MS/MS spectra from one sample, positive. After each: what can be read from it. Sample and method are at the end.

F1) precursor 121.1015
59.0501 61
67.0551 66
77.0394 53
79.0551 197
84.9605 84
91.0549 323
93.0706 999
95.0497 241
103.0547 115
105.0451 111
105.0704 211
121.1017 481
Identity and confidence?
Composition C9H13+; not identified further. Retention time: 840 s.
Annotated peaks: m/z 121.1017 precursor; m/z 105.0704 C8H9+ (loss of CH4); m/z 93.0706 C7H9+ (loss of C2H4); m/z 91.0549 C7H7+ (loss of C2H6); m/z 79.0551 C6H7+ (loss of C3H6); m/z 77.0394 C6H5+ (loss of C3H8); m/z 67.0551 C5H7+ (loss of C4H6)
Possible structures for C9H14O [M+H-H2O]+ (probability): 2-methylocta-3,5,7-trien-2-ol, C=CC=CC=CC(C)(C)O, p=0.13; nona-3,5,7-trien-2-ol, CC=CC=CC=CC(C)O, p=0.09; 2,6-dimethylhept-5-en-3-yn-2-ol, CC(C)=CC#CC(C)(C)O, p=0.04; not listed, p=0.74

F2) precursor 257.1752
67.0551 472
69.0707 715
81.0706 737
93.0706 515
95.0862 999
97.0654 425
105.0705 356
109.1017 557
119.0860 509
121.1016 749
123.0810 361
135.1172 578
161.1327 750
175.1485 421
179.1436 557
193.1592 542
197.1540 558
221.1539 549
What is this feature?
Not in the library, but it fragments like Nephrosteranic acid (CCCCCCCCCCCC1OC(=O)C(C)C1C(=O)O) offset by -42.0470 = -C3H6. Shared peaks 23, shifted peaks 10. Likely C14H24O4, observed as [M+H]+. The scaffold is a hypothesis. Retention time: 840 s.
Annotated peaks: m/z 221.1539 C14H21O2+ (loss of 2 H2O); m/z 193.1592 C13H21O+ (loss of CH2O2 + H2O); m/z 175.1485 C13H19+ (loss of CH6O4); m/z 161.1327 C12H17+ (loss of C2H8O4); m/z 135.1172 C10H15+; m/z 123.0810 C8H11O+; m/z 121.1016 C9H13+; m/z 119.0860 C9H11+; m/z 109.1017 C8H13+; m/z 105.0705 C8H9+; m/z 97.0654 C6H9O+; m/z 95.0862 C7H11+; m/z 93.0706 C7H9+; m/z 81.0706 C6H9+; m/z 69.0707 C5H9+; m/z 67.0551 C5H7+

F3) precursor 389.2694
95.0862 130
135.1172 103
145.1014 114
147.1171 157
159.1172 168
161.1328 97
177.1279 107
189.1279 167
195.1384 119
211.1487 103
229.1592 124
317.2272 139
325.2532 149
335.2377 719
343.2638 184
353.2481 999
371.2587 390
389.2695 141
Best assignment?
Composition C24H37O4+; not identified further. Likely class: Steroids and steroid derivatives. Retention time: 841 s.
Annotated peaks: m/z 389.2695 precursor; m/z 371.2587 C24H35O3+ (loss of H2O); m/z 353.2481 C24H33O2+ (loss of 2 H2O); m/z 343.2638 C23H35O2+ (loss of CH2O2); m/z 335.2377 C24H31O+ (loss of 3 H2O); m/z 325.2532 C23H33O+ (loss of CH2O2 + H2O); m/z 317.2272 C24H29+ (loss of H8O4); m/z 229.1592 C16H21O+; m/z 211.1487 C16H19+; m/z 195.1384 C12H19O2+; m/z 189.1279 C13H17O+; m/z 177.1279 C12H17O+; m/z 161.1328 C12H17+; m/z 159.1172 C12H15+; m/z 147.1171 C11H15+; m/z 145.1014 C11H13+; m/z 135.1172 C10H15+; m/z 95.0862 C7H11+
Possible structures (probability): CC(CCC(=O)O)C1CCC2C3C(=O)C(O)C4CC(O)CCC4(C)C3CCC12C as [M+H-H2O]+, p=0.30; 9(11),(5beta)-Cholenic acid-3alpha-ol-12-one, CC(CCC(=O)O)C1CCC2C3CCC4CC(O)CCC4(C)C3=CC(=O)C12C as [M+H]+, p=0.07; 3beta-Hydroxy-11-oxo-5beta-chol-8-en-24-oic Acid, CC(CCC(=O)O)C1CCC2C3=C(C(=O)CC21C)C1(C)CCC(O)CC1CC3 as [M+H]+, p=0.05; 3,6-Diketocholanic acid, CC(CCC(=O)O)C1CCC2C3CC(=O)C4CC(=O)CCC4(C)C3CCC12C as [M+H]+, p=0.04; not listed, p=0.54

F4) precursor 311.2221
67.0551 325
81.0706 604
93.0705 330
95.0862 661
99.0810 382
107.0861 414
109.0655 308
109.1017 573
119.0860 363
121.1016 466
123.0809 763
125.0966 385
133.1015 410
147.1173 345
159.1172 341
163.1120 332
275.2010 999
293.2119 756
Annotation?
Composition C18H31O4+; not identified further. Likely class: Fatty Acyls. Retention time: 841 s.
Annotated peaks: m/z 293.2119 C18H29O3+ (loss of H2O); m/z 275.2010 C18H27O2+ (loss of 2 H2O); m/z 163.1120 C11H15O+; m/z 159.1172 C12H15+; m/z 147.1173 C11H15+; m/z 133.1015 C10H13+; m/z 125.0966 C8H13O+; m/z 123.0809 C8H11O+; m/z 121.1016 C9H13+; m/z 119.0860 C9H11+; m/z 109.1017 C8H13+; m/z 109.0655 C7H9O+; m/z 107.0861 C8H11+; m/z 99.0810 C6H11O+; m/z 95.0862 C7H11+; m/z 93.0705 C7H9+; m/z 81.0706 C6H9+; m/z 67.0551 C5H7+

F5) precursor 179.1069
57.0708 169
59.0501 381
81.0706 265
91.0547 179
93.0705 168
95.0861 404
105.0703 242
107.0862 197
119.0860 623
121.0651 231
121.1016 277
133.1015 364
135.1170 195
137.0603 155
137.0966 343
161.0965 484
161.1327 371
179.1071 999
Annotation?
Composition C11H15O2+; not identified further. Possibly formed in the source. Retention time: 841 s.
Annotated peaks: m/z 179.1071 precursor; m/z 161.0965 C11H13O+ (loss of H2O); m/z 137.0966 C9H13O+ (loss of C2H2O); m/z 137.0603 C8H9O2+ (loss of C3H6); m/z 135.1170 C10H15+ (loss of CO2); m/z 133.1015 C10H13+ (loss of CH2O2); m/z 121.1016 C9H13+ (loss of C2H2O2); m/z 121.0651 C8H9O+ (loss of C3H6O); m/z 119.0860 C9H11+ (loss of C2H4O2); m/z 107.0862 C8H11+ (loss of C3H4O2); m/z 105.0703 C8H9+ (loss of C3H6O2); m/z 95.0861 C7H11+ (loss of C4H4O2); m/z 93.0705 C7H9+ (loss of C4H6O2); m/z 91.0547 C7H7+ (loss of C4H8O2); m/z 81.0706 C6H9+ (loss of C5H6O2); m/z 59.0501 C3H7O+; m/z 57.0708 C4H9+

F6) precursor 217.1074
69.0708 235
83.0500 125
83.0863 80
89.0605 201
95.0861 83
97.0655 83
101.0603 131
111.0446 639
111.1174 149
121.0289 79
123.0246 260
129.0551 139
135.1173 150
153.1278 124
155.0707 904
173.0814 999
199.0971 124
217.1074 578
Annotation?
Composition C10H17O5+; not identified further. Retention time: 842 s.
Annotated peaks: m/z 217.1074 precursor; m/z 199.0971 C10H15O4+ (loss of H2O); m/z 173.0814 C8H13O4+ (loss of C2H4O); m/z 155.0707 C8H11O3+ (loss of C2H6O2); m/z 129.0551 C6H9O3+ (loss of C4H8O2); m/z 121.0289 C7H5O2+ (loss of C3H12O3); m/z 111.1174 C8H15+; m/z 111.0446 C6H7O2+; m/z 101.0603 C5H9O2+; m/z 97.0655 C6H9O+; m/z 95.0861 C7H11+; m/z 89.0605 C4H9O2+; m/z 83.0863 C6H11+; m/z 83.0500 C5H7O+; m/z 69.0708 C5H9+

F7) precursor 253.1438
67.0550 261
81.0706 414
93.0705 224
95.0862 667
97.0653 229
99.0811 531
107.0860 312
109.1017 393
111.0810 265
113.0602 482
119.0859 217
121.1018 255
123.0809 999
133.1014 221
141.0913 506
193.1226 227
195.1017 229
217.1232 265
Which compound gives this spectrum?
Ion C14H21O4+, likely [M+H]+ of C14H20O4; structure open. Retention time: 843 s.
Annotated peaks: m/z 217.1232 C14H17O2+ (loss of 2 H2O); m/z 195.1017 C11H15O3+ (loss of C3H6O); m/z 193.1226 C12H17O2+ (loss of C2H4O2); m/z 141.0913 C8H13O2+; m/z 133.1014 C10H13+; m/z 123.0809 C8H11O+; m/z 121.1018 C9H13+; m/z 119.0859 C9H11+; m/z 113.0602 C6H9O2+; m/z 111.0810 C7H11O+; m/z 109.1017 C8H13+; m/z 107.0860 C8H11+; m/z 99.0811 C6H11O+; m/z 97.0653 C6H9O+; m/z 95.0862 C7H11+; m/z 93.0705 C7H9+; m/z 81.0706 C6H9+; m/z 67.0550 C5H7+

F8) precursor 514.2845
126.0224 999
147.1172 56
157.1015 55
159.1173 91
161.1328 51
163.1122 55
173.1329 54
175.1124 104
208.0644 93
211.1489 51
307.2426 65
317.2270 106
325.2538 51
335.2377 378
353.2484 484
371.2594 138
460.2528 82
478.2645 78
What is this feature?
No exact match. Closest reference: a known compound, CC(CCC(=O)NCCS(=O)(=O)O)C1CCC2C3C=CC4CC(=O)CCC4(C)C3CC(O)C12C ([M+H]+ 496.2727), shifted by +18.0106 (+H2O). 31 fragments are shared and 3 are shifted. Ion formula C26H44NO7S+. Probably water added: a hydrated form, or a less dehydrated ion of the same compound; the site is not known. The formula is firmer than the structure. Retention time: 843 s.
Annotated peaks: m/z 478.2645 C26H40NO5S+ (loss of 2 H2O); m/z 460.2528 C26H38NO4S+ (loss of 3 H2O); m/z 371.2594 C24H35O3+; m/z 353.2484 C24H33O2+; m/z 335.2377 C24H31O+; m/z 317.2270 C24H29+; m/z 211.1489 C16H19+; m/z 208.0644 C7H14NO4S+; m/z 175.1124 C12H15O+; m/z 173.1329 C13H17+; m/z 163.1122 C11H15O+; m/z 159.1173 C12H15+; m/z 157.1015 C12H13+; m/z 147.1172 C11H15+; m/z 126.0224 C2H8NO3S+

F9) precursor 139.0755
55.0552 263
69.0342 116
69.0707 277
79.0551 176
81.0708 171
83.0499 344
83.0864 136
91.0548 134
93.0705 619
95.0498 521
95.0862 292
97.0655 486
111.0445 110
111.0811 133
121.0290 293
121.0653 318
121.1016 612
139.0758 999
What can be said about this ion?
Ion C8H11O2+, likely [M+H]+ of C8H10O2; structure open. Retention time: 844 s.
Annotated peaks: m/z 139.0758 precursor; m/z 121.0653 C8H9O+ (loss of H2O); m/z 111.0811 C7H11O+ (loss of CO); m/z 111.0445 C6H7O2+ (loss of C2H4); m/z 97.0655 C6H9O+ (loss of C2H2O); m/z 95.0862 C7H11+ (loss of CO2); m/z 95.0498 C6H7O+ (loss of C2H4O); m/z 93.0705 C7H9+ (loss of CH2O2); m/z 91.0548 C7H7+ (loss of CH4O2); m/z 83.0864 C6H11+ (loss of C2O2); m/z 83.0499 C5H7O+ (loss of C3H4O); m/z 81.0708 C6H9+ (loss of C2H2O2); m/z 79.0551 C6H7+ (loss of C2H4O2); m/z 69.0707 C5H9+ (loss of C3H2O2); m/z 69.0342 C4H5O+ (loss of C4H6O); m/z 55.0552 C4H7+ (loss of C4H4O2)

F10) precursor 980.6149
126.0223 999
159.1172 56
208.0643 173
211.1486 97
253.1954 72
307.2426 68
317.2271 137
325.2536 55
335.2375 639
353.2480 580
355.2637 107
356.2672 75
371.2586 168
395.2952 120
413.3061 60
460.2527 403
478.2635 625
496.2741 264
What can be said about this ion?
No annotation. Retention time: 844 s.

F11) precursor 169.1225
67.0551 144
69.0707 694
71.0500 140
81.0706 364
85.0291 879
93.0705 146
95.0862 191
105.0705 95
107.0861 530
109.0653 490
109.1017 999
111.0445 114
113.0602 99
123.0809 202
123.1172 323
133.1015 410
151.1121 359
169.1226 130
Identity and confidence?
Composition C10H17O2+; not identified further. Retention time: 844 s.
Annotated peaks: m/z 169.1226 precursor; m/z 151.1121 C10H15O+ (loss of H2O); m/z 133.1015 C10H13+ (loss of 2 H2O); m/z 123.1172 C9H15+ (loss of CH2O2); m/z 123.0809 C8H11O+ (loss of C2H6O); m/z 113.0602 C6H9O2+ (loss of C4H8); m/z 111.0445 C6H7O2+ (loss of C4H10); m/z 109.1017 C8H13+ (loss of C2H4O2); m/z 109.0653 C7H9O+ (loss of C3H8O); m/z 107.0861 C8H11+ (loss of C2H6O2); m/z 105.0705 C8H9+ (loss of C2H8O2); m/z 95.0862 C7H11+ (loss of C3H6O2); m/z 93.0705 C7H9+ (loss of C3H8O2); m/z 85.0291 C4H5O2+ (loss of C6H12); m/z 81.0706 C6H9+ (loss of C4H8O2); m/z 71.0500 C4H7O+ (loss of C6H10O); m/z 69.0707 C5H9+; m/z 67.0551 C5H7+

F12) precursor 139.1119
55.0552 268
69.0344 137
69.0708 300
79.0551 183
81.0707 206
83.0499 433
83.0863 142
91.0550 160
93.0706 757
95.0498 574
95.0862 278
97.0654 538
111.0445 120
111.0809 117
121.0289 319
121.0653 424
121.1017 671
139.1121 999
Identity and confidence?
Composition C9H15O+; not identified further. Retention time: 844 s.
Annotated peaks: m/z 139.1121 precursor; m/z 121.1017 C9H13+ (loss of H2O); m/z 111.0809 C7H11O+ (loss of C2H4); m/z 97.0654 C6H9O+ (loss of C3H6); m/z 95.0862 C7H11+ (loss of C2H4O); m/z 95.0498 C6H7O+ (loss of C3H8); m/z 93.0706 C7H9+ (loss of C2H6O); m/z 91.0550 C7H7+ (loss of C2H8O); m/z 83.0863 C6H11+ (loss of C3H4O); m/z 83.0499 C5H7O+ (loss of C4H8); m/z 81.0707 C6H9+ (loss of C3H6O); m/z 79.0551 C6H7+ (loss of C3H8O); m/z 69.0708 C5H9+ (loss of C4H6O); m/z 69.0344 C4H5O+ (loss of C5H10); m/z 55.0552 C4H7+ (loss of C5H8O)

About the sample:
Source: Mus musculus
MS platform: Q-Exactive
Study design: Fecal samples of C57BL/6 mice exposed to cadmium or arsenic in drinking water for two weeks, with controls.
Method: nanoLC Q-Exactive positive DDA
Material: feces
Medium: drinking water
Time: 2 weeks exposure
Strain: C57BL/6
Study: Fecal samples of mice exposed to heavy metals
